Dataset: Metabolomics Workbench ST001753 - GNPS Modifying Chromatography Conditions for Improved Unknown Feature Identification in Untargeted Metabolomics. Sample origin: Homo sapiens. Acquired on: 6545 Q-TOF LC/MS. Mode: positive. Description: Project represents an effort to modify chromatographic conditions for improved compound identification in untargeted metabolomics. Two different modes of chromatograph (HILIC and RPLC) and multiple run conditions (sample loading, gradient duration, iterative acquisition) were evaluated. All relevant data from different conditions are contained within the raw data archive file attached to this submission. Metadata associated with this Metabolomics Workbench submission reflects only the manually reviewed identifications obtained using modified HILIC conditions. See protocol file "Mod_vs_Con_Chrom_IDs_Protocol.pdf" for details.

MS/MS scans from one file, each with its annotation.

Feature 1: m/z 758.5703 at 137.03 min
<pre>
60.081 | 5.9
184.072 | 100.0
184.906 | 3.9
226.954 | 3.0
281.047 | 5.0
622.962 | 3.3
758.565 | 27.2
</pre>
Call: Lipid: PC 34:2 (C42H80NO8P, [M+H]+).
Annotated peaks: 60.081 C3H10N+; 184.072 C9H12O4+•; 758.565 precursor

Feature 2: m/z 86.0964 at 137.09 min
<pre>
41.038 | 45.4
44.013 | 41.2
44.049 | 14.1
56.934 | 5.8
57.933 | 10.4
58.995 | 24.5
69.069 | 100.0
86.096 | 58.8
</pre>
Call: C5H12N+; most likely C5H11N as [M+H]+. No structure assigned.
Chance of each structure for C5H11N [M+H]+: Piperidine, C1CCNCC1, p=0.35; none of these, p=0.65
Annotated peaks: 41.038 C3H5+ (loss of C2H7N); 44.049 C2H6N+ (loss of C3H6); 69.069 C5H9+ (loss of NH3); 86.096 precursor

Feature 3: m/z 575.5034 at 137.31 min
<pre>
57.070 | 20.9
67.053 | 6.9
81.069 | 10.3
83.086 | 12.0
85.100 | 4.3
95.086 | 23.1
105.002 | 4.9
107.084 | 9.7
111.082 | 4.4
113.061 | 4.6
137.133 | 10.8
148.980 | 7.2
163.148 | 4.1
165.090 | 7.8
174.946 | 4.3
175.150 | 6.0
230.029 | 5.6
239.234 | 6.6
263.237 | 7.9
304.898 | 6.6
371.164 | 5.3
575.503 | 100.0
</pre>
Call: Ion formula C37H67O4+; adduct and structure open.
Annotated peaks: 57.070 C4H9+; 81.069 C6H9+; 83.086 C6H11+; 95.086 C7H11+; 137.133 C10H17+; 163.148 C12H19+; 165.090 C10H13O2+; 263.237 C18H31O+; 575.503 precursor

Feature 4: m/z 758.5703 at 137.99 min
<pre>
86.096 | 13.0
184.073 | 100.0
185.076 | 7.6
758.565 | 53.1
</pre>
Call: PC 34:2, C42H80NO8P, [M+H]+; phosphatidylcholine by its class-specific fragments.
Annotated peaks: 86.096 C5H12N+; 184.073 C5H15NO4P+; 758.565 precursor

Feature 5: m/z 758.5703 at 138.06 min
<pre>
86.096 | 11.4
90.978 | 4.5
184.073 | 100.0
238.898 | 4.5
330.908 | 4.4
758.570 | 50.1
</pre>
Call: [M+H]+ of PC 34:2, C42H80NO8P (rule-based lipid annotation).
Annotated peaks: 86.096 C5H12N+; 184.073 C5H15NO4P+; 758.570 precursor

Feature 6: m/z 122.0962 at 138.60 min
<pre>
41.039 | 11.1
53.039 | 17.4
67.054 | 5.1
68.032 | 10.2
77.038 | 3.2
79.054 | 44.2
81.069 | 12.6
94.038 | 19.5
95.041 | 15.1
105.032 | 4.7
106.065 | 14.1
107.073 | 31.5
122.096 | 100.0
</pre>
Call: C8H12N+; most likely C8H11N as [M+H]+. No structure assigned. Likely class: Pyridines and derivatives.
Chance of each structure for C8H11N [M+H]+: 2,4,6-Trimethylpyridine, Cc1cc(C)nc(C)c1, p=0.48; 2,3,6-trimethylpyridine, Cc1ccc(C)c(C)n1, p=0.06; none of these, p=0.46
Annotated peaks: 41.039 C3H5+ (loss of C5H7N); 53.039 C4H5+ (loss of C4H7N); 67.054 C5H7+ (loss of C3H5N); 77.038 C6H5+ (loss of C2H7N); 79.054 C6H7+ (loss of C2H5N); 81.069 C6H9+ (loss of C2H3N); 106.065 C7H8N+ (loss of CH4); 107.073 C7H9N+•; 122.096 precursor

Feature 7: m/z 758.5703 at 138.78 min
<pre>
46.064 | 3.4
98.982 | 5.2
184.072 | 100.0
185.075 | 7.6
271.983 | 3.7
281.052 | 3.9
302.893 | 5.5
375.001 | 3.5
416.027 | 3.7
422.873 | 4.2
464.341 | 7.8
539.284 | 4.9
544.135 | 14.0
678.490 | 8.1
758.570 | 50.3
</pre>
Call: Level 3: PC 34:2 | C42H80NO8P | [M+H]+. Sum composition; the individual chains are not resolved.
Annotated peaks: 184.072 C9H12O4+•; 758.570 precursor

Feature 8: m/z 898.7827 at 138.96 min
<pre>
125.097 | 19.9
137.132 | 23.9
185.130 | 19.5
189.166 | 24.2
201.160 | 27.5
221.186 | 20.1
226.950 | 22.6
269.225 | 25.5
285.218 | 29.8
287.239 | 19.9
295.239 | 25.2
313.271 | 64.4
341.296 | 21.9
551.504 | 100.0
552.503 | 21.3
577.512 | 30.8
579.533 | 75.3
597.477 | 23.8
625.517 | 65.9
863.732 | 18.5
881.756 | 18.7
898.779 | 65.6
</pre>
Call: Lipid: TG 54:5 (C57H100O6, [M+NH4]+).
Annotated peaks: 137.132 C10H17+; 269.225 C20H29+; 551.504 C35H67O4+; 579.533 C37H71O4+; 625.517 C41H69O4+; 881.756 C57H101O6+ (loss of NH3); 898.779 precursor
